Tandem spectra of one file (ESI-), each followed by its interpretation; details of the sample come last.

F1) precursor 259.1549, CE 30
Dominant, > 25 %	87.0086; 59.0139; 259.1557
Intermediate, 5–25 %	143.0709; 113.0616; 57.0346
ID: Ion formula C13H23O5-; adduct and structure open. RT = 2.4 min.
Peak formulas, by exact mass: 57.0346 C3H5O- | 59.0139 C2H3O2- | 87.0086 C3H3O3- (loss of C10H20O2) | 113.0616 C6H9O2- (loss of C7H14O3) | 143.0709 C7H11O3- (loss of C6H12O2) | 259.1557 C13H23O5- (precursor)

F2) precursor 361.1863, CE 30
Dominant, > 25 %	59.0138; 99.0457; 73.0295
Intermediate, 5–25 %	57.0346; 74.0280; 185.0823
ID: Ion formula C17H29O8-; adduct and structure open. RT = 2.4 min.
Peak formulas, by exact mass: 57.0346 C3H5O- | 59.0138 C2H3O2- | 73.0295 C3H5O2- | 99.0457 C5H7O2- | 185.0823 C9H13O4- (loss of C8H16O4)

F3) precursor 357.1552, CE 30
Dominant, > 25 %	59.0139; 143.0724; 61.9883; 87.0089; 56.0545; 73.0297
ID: Ion formula C17H25O8-; adduct and structure open. RT = 2.4 min.
Peak formulas, by exact mass: 59.0139 C2H3O2- | 73.0297 C3H5O2- | 87.0089 C3H3O3-

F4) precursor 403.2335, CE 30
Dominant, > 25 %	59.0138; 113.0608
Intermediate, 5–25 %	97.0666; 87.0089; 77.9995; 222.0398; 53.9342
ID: Ion formula C20H35O8-; adduct and structure open. RT = 2.5 min.
Peak formulas, by exact mass: 59.0138 C2H3O2- | 87.0089 C3H3O3- | 97.0666 C6H9O- | 113.0608 C6H9O2-

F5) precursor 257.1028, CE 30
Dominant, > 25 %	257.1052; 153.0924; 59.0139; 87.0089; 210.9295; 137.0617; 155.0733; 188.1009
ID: Ion formula C12H17O6-; adduct and structure open. RT = 2.5 min.
Peak formulas, by exact mass: 59.0139 C2H3O2- (loss of C10H14O4) | 87.0089 C3H3O3- (loss of C9H14O3) | 137.0617 C8H9O2- (loss of C4H8O4) | 153.0924 C9H13O2- (loss of C3H4O4) | 257.1052 C12H17O6- (precursor)

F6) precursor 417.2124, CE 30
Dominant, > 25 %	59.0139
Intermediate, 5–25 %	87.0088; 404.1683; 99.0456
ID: Ion formula C20H33O9-; adduct and structure open. RT = 2.5 min.
Peak formulas, by exact mass: 59.0139 C2H3O2- | 87.0088 C3H3O3- | 99.0456 C5H7O2-

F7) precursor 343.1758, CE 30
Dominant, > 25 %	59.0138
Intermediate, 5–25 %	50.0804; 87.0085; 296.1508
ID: Ion formula C17H27O7-; adduct and structure open. RT = 2.5 min.
Peak formulas, by exact mass: 59.0138 C2H3O2- | 87.0085 C3H3O3-

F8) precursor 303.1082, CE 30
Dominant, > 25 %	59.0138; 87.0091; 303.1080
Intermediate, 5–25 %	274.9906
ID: Ion formula C13H19O8-; adduct and structure open. RT = 2.5 min.
Peak formulas, by exact mass: 59.0138 C2H3O2- | 87.0091 C3H3O3- | 303.1080 C13H19O8- (precursor)

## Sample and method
Sample origin: Caenorhabditis elegans
MS platform: Thermo Orbitrap ID-X Tribrid
This injection: material: whole worms (day 1 adults); genotype: wild type; time: day 1 adult; method: negative mode lipidomics, C18; medium: NGM plates with OP50, 51 mM NaCl; chromatography: Reversed phase; Thermo Accucore Vanquish C18+ UHPLC (100 x 2.1mm, 1.5um)
Dataset: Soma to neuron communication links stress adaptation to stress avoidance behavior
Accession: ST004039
